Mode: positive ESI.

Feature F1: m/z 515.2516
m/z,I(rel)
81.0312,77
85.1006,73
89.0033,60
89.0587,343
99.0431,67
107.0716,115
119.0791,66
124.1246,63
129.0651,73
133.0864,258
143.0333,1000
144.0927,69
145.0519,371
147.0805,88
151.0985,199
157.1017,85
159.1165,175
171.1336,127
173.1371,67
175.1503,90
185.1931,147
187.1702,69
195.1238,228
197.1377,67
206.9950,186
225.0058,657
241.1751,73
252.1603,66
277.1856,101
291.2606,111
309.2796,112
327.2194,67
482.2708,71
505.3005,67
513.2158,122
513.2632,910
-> Ion C22H43O11S+, likely [M+H]+ of C22H42O11S; structure open. Class: Fatty Acyls. It comes off at 3.3 min.
Chance of each structure for C22H42O11S [M+H]+: CCCCCCCCCCOCCOCCOCCOCCOC(=O)CC(C(=O)O)S(=O)(=O)O (in silico) (0.11) | CCCCCCCCCCOCCOCCOCCOCCOC(=O)C(CC(=O)O)S(=O)(=O)O (in silico) (0.05) | none of these (0.84)
Annotated peaks: 85.1006 C6H13+ | 89.0587 C4H9O2+ | 99.0431 C5H7O2+ | 133.0864 C6H13O3+ | 143.0333 C6H7O4+ | 147.0805 C10H11O+ | 157.1017 C12H13+ | 159.1165 C12H15+ | 187.1702 C11H23O2+ | 195.1238 C8H19O5+ | 206.9950 C6H7O6S+ | 225.0058 C6H9O7S+ | 309.2796 C20H37O2+

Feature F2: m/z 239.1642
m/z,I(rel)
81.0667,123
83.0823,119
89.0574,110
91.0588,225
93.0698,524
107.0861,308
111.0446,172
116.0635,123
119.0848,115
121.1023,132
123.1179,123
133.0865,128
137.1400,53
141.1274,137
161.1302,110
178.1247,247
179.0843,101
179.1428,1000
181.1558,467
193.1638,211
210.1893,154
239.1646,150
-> The ion is C14H23O3+. It comes off at 3.5 min.
Chance of each structure for C14H22O3 [M+H]+: 5-(6-oxo-2-bicyclo[3.2.0]heptanyl)pentyl acetate, CC(=O)OCCCCCC1CCC2C(=O)CC12 (0.06) | [(1S,3R)-3-but-3-enoyl-3,4,4-trimethylcyclopentyl] acetate, C=CCC(=O)C1(C)CC(OC(C)=O)CC1(C)C (0.06) | (4,4,6,7-tetramethyl-2-oxo-7-bicyclo[4.2.0]octanyl) acetate, CC(=O)OC1(C)CC2C(=O)CC(C)(C)CC21C (0.05) | CC(=O)OC1CC2(C)CCCC(C)C2=CC1O (in silico) (0.04) | none of these (0.79)
Annotated peaks: 93.0698 C7H9+ loss of C7H14O3 | 107.0861 C8H11+ loss of C6H12O3 | 111.0446 C6H7O2+ loss of C8H16O | 119.0848 C9H11+ loss of C5H12O3 | 121.1023 C9H13+ loss of C5H10O3 | 123.1179 C9H15+ loss of C5H8O3 | 141.1274 C9H17O+ loss of C5H6O2 | 179.1428 C12H19O+ loss of C2H4O2 | 239.1646 C14H23O3+ (precursor)

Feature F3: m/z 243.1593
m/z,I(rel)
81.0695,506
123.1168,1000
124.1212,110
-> Ion C13H23O4+, likely [M+H]+ of C13H22O4; structure open. It comes off at 3.5 min.
Annotated peaks: 81.0695 C6H9+ loss of C7H14O4 | 123.1168 C9H15+ loss of C4H8O4

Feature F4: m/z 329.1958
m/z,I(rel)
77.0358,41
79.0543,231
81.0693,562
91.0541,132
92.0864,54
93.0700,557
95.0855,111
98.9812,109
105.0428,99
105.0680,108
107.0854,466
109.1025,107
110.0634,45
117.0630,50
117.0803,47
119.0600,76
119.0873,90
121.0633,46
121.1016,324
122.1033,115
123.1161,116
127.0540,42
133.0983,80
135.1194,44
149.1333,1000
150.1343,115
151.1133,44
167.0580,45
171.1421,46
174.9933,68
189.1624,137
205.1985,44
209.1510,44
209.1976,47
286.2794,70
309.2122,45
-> Ion C17H29O6+, likely [M+H]+ of C17H28O6; structure open. It comes off at 3.5 min.
Annotated peaks: 79.0543 C6H7+ | 81.0693 C6H9+ | 91.0541 C7H7+ | 93.0700 C7H9+ | 95.0855 C7H11+ | 107.0854 C8H11+ | 121.1016 C9H13+ | 123.1161 C9H15+ | 127.0540 C10H7+ | 149.1333 C11H17+ loss of C6H12O6

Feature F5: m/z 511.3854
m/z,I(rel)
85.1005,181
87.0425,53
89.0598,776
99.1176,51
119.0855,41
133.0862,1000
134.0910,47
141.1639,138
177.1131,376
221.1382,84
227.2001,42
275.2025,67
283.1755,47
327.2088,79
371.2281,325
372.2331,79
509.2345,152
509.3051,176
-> Ion C26H55O9+, likely [M+H]+ of C26H54O9; structure open. Class: Organooxygen compounds. It comes off at 4.1 min.
Chance of each structure for C26H54O9 [M+H]+: CCCCCCCCCCOCCOCCOCCOCCOCCOCCOCCOCCO (0.30) | CC(C)CCCCCCCOCCOCCOCCOCCOCCOCCOCCOCCO (0.04) | CCCCCC(CCC)COCCOCCOCCOCCOCCOCCOCCOCCO (0.04) | none of these (0.62)
Annotated peaks: 85.1005 C6H13+ | 89.0598 C4H9O2+ | 99.1176 C7H15+ | 119.0855 C9H11+ | 133.0862 C6H13O3+ | 141.1639 C10H21+ | 177.1131 C8H17O4+ | 221.1382 C10H21O5+ | 227.2001 C14H27O2+ | 275.2025 C18H27O2+ | 283.1755 C12H27O7+ | 371.2281 C16H35O9+ loss of C10H20

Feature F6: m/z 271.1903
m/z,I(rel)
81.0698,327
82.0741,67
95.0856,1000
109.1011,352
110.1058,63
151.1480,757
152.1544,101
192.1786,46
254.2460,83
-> Ion C15H27O4+, likely [M+H]+ of C15H26O4; structure open. It comes off at 4.1 min.
Chance of each structure for C15H26O4 [M+H]+: [(Z)-2-acetyloxyundec-5-enyl] acetate, CCCCCC=CCCC(COC(C)=O)OC(C)=O (0.08) | CC(=O)OCCC1C(C)(C)CCCC1(C)OC(C)=O (0.04) | CCCCCC=CCC(CCOC(C)=O)OC(C)=O (in silico) (0.03) | none of these (0.85)
Annotated peaks: 81.0698 C6H9+ loss of C9H18O4 | 95.0856 C7H11+ loss of C8H16O4 | 109.1011 C8H13+ loss of C7H14O4 | 151.1480 C11H19+ loss of C4H8O4

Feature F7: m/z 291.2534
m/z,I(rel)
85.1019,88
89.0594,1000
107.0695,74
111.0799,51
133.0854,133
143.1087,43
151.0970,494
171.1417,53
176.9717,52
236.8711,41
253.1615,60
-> Ion C16H35O4+, likely [M+H]+ of C16H34O4; structure open. Class: Organooxygen compounds. It comes off at 4.2 min.
Chance of each structure for C16H34O4 [M+H]+: 2-[2-(2-decoxyethoxy)ethoxy]ethanol, CCCCCCCCCCOCCOCCOCCO (0.30) | 2-[2-[2-(8-methylnonoxy)ethoxy]ethoxy]ethanol, CC(C)CCCCCCCOCCOCCOCCO (0.16) | 2-[2-[2-(7-methylnonoxy)ethoxy]ethoxy]ethanol, CCC(C)CCCCCCOCCOCCOCCO (0.06) | 2-[2-[2-(3-methylnonoxy)ethoxy]ethoxy]ethanol, CCCCCCC(C)CCOCCOCCOCCO (0.06) | none of these (0.42)
Annotated peaks: 85.1019 C6H13+ | 107.0695 C4H11O3+ loss of C12H24O | 111.0799 C7H11O+ loss of C9H24O3 | 151.0970 C6H15O4+ loss of C10H20

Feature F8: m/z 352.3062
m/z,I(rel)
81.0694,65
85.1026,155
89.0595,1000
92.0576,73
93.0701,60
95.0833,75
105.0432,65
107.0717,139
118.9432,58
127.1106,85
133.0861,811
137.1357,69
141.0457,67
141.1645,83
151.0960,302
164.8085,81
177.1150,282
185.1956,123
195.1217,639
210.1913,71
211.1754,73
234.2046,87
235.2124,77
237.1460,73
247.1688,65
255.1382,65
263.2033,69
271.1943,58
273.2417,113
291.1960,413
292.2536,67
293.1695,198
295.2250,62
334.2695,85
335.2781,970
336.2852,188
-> Ion C18H42NO5+, likely [M+NH4]+ of C18H38O5; structure open. Class: Organooxygen compounds. It comes off at 4.3 min.
Chance of each structure for C18H38O5 [M+NH4]+: 2-[2-[2-(2-decoxyethoxy)ethoxy]ethoxy]ethanol, CCCCCCCCCCOCCOCCOCCOCCO (0.49) | 2-[2-[2-[2-(2-methylnonoxy)ethoxy]ethoxy]ethoxy]ethanol, CCCCCCCC(C)COCCOCCOCCOCCO (0.06) | 2-[2-[2-[2-(8-methylnonoxy)ethoxy]ethoxy]ethoxy]ethanol, CC(C)CCCCCCCOCCOCCOCCOCCO (0.06) | 2-[2-[2-[2-(2-propylheptoxy)ethoxy]ethoxy]ethoxy]ethanol, CCCCCC(CCC)COCCOCCOCCOCCO (0.04) | none of these (0.35)
Annotated peaks: 81.0694 C6H9+ | 93.0701 C7H9+ | 141.1645 C10H21+ | 151.0960 C6H15O4+ | 195.1217 C8H19O5+ loss of C10H23N | 273.2417 C16H33O3+ loss of C2H9NO2 | 335.2781 C18H39O5+ loss of NH3

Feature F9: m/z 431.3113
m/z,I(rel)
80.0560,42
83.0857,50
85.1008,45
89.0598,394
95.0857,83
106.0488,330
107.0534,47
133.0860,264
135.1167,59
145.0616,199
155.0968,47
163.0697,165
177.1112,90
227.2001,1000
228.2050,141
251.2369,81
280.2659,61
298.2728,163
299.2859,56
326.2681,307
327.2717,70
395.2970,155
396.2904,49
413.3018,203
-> Ion C22H43N2O6+, likely [M+H]+ of C22H42N2O6; structure open. Class: Carboxylic acids and derivatives. It comes off at 4.4 min.
Chance of each structure for C22H42N2O6 [M+H]+: N-3-hydroxy-13-methyl-hexadecanoyl glycyl-serine, CC(C)CCCCCCCCCCCC(O)CC(=O)NCC(=O)NC(CO)C(=O)O (0.19) | CCCCCCCCCCCCCCC(O)CC(=O)NCC(=O)NC(CO)C(=O)O (in silico) (0.05) | none of these (0.76)
Annotated peaks: 83.0857 C6H11+ | 85.1008 C6H13+ | 95.0857 C7H11+ | 135.1167 C10H15+ | 145.0616 C5H9N2O3+ | 227.2001 C14H27O2+ | 251.2369 C17H31O+ loss of C5H12N2O5 | 298.2728 C18H36NO2+ loss of C4H7NO4 | 326.2681 C19H36NO3+ loss of C3H7NO3 | 413.3018 C22H41N2O5+ loss of H2O

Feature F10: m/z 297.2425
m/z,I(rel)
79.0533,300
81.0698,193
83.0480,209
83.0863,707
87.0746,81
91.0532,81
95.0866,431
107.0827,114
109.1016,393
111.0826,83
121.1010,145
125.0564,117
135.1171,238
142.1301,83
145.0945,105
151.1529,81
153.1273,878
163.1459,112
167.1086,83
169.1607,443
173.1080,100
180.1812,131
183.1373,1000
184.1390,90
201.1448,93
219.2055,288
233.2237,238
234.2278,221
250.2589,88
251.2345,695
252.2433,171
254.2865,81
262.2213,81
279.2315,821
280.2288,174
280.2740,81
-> The ion is C18H33O3+. It comes off at 5.0 min.
Annotated peaks: 79.0533 C6H7+ | 81.0698 C6H9+ | 83.0863 C6H11+ | 95.0866 C7H11+ | 109.1016 C8H13+ loss of C10H20O3 | 121.1010 C9H13+ loss of C9H20O3 | 135.1171 C10H15+ loss of C8H18O3 | 153.1273 C10H17O+ loss of C8H16O2 | 183.1373 C11H19O2+ loss of C7H14O | 279.2315 C18H31O2+ loss of H2O

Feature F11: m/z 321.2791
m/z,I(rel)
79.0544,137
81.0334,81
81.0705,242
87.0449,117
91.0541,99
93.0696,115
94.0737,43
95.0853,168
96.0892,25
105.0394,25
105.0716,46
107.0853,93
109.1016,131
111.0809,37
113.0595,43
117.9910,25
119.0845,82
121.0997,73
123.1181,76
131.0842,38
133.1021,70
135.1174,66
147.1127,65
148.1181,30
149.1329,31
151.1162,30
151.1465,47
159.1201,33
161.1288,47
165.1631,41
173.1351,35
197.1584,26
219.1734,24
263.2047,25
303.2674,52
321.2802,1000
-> The ion is C21H37O2+. It comes off at 5.4 min.
Annotated peaks: 79.0544 C6H7+ | 81.0334 C5H5O+ | 81.0705 C6H9+ | 87.0449 C4H7O2+ | 91.0541 C7H7+ | 93.0696 C7H9+ | 95.0853 C7H11+ | 107.0853 C8H11+ | 109.1016 C8H13+ | 111.0809 C7H11O+ | 113.0595 C6H9O2+ | 119.0845 C9H11+ | 133.1021 C10H13+ loss of C11H24O2 | 135.1174 C10H15+ loss of C11H22O2 | 149.1329 C11H17+ loss of C10H20O2 | 165.1631 C12H21+ loss of C9H16O2 | 219.1734 C15H23O+ loss of C6H14O | 303.2674 C21H35O+ loss of H2O | 321.2802 C21H37O2+ (precursor)

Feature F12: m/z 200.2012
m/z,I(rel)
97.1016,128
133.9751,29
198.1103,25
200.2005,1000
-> The ion is C12H26NO+. It comes off at 5.4 min.
Annotated peaks: 97.1016 C7H13+ loss of C5H13NO | 200.2005 C12H26NO+ (precursor)

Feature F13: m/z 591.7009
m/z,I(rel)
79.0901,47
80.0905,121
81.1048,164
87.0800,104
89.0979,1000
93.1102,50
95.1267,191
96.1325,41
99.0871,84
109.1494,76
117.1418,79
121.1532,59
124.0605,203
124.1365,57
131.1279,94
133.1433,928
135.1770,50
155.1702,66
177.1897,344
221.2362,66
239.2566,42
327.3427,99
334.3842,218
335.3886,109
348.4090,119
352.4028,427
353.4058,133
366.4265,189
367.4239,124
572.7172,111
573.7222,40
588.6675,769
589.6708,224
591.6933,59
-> Unknown. It comes off at 6.1 min.

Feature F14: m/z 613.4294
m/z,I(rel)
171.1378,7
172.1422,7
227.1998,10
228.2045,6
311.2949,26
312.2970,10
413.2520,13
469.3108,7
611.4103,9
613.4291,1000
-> Ion C32H62NaO9+, likely [M+Na]+ of C32H62O9; structure open. It comes off at 6.8 min.
Chance of each structure for C32H62O9 [M+Na]+: CCCCCCCCCCCC(=O)OCCOCCOCCOCCOCCOCCOC(=O)CCCCCCC (0.45) | CCCCCCCCCCCC(=O)OCCOCCOCCOCCOCCOCCOC(=O)C(CC)CCCC (0.25) | none of these (0.30)
Annotated peaks: 171.1378 C10H19O2+ | 227.1998 C14H27O2+ | 311.2949 C20H39O2+ | 413.2520 C20H38NaO7+ | 469.3108 C24H46NaO7+ loss of C8H16O2 | 613.4291 C32H62NaO9+ (precursor)

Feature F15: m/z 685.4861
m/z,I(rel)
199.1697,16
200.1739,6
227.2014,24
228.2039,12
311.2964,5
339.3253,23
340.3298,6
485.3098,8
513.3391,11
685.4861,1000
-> Ion C36H70NaO10+, likely [M+Na]+ of C36H70O10; structure open. Class: Fatty Acyls. Another ion of the same compound would help confirm this. It comes off at 7.2 min.
Annotated peaks: 199.1697 C12H23O2+ | 227.2014 C14H27O2+ | 311.2964 C20H39O2+ | 339.3253 C22H43O2+ | 485.3098 C24H46NaO8+ | 513.3391 C26H50NaO8+ loss of C10H20O2 | 685.4861 C36H70NaO10+ (precursor)

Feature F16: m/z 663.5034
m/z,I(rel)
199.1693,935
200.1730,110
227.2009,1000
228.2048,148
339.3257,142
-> The ion is C36H71O10+. Another ion of the same compound would help confirm this. It comes off at 7.2 min.
Annotated peaks: 199.1693 C12H23O2+ | 227.2009 C14H27O2+ | 339.3257 C22H43O2+

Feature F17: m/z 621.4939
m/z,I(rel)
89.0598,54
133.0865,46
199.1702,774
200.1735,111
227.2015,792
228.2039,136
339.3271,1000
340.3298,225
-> Ion C34H69O9+, likely [M+H]+ of C34H68O9; structure open. Class: Fatty Acyls. It comes off at 7.3 min.
Chance of each structure for C34H68O9 [M+H]+: CCCCCCCCCCCCCCCCCCCC(=O)OCCOCCOCCOCCOCCOCCOCCO (in silico) (0.19) | none of these (0.81)
Annotated peaks: 199.1702 C12H23O2+ | 227.2015 C14H27O2+ | 339.3271 C22H43O2+

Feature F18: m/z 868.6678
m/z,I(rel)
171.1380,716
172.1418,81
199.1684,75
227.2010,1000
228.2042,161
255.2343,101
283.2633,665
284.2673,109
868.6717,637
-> Ion C46H94NO13+, likely [M+NH4]+ of C46H90O13; structure open. Class: Glycerolipids. It comes off at 7.4 min.
Chance of each structure for C46H90O13 [M+NH4]+: CCCCCCCCCCCCCCCC(=O)OCCOCCOCCOCCOCCOCCOCCOCCOCCOCCOC(=O)CCCCCCCCC (0.43) | CCCCCCCCCCCCCCCCCC(=O)OCCOCCOCCOCCOCCOCCOCCOCCOCCOCCOC(=O)CCCCCCC (0.14) | CCCCCCCCCCCCCC(=O)OCCOCCOCCOCCOCCOCCOCCOCCOCCOCCOC(=O)CCCCCCCCCCC (in silico) (0.07) | none of these (0.36)
Annotated peaks: 171.1380 C10H19O2+ | 199.1684 C12H23O2+ | 227.2010 C14H27O2+ | 283.2633 C18H35O2+ | 868.6717 C46H94NO13+ (precursor)

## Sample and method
Source: Homo sapiens
MS platform: maXis
Method: RP C18 LC-MS/MS positive, maXis qTOF
Material: feces (swab extract)
Extract: 90% ethanol
Dataset: AMG 500 antibiotics 09222016
Tags: Fecal, American Gut, antibiotic
MassIVE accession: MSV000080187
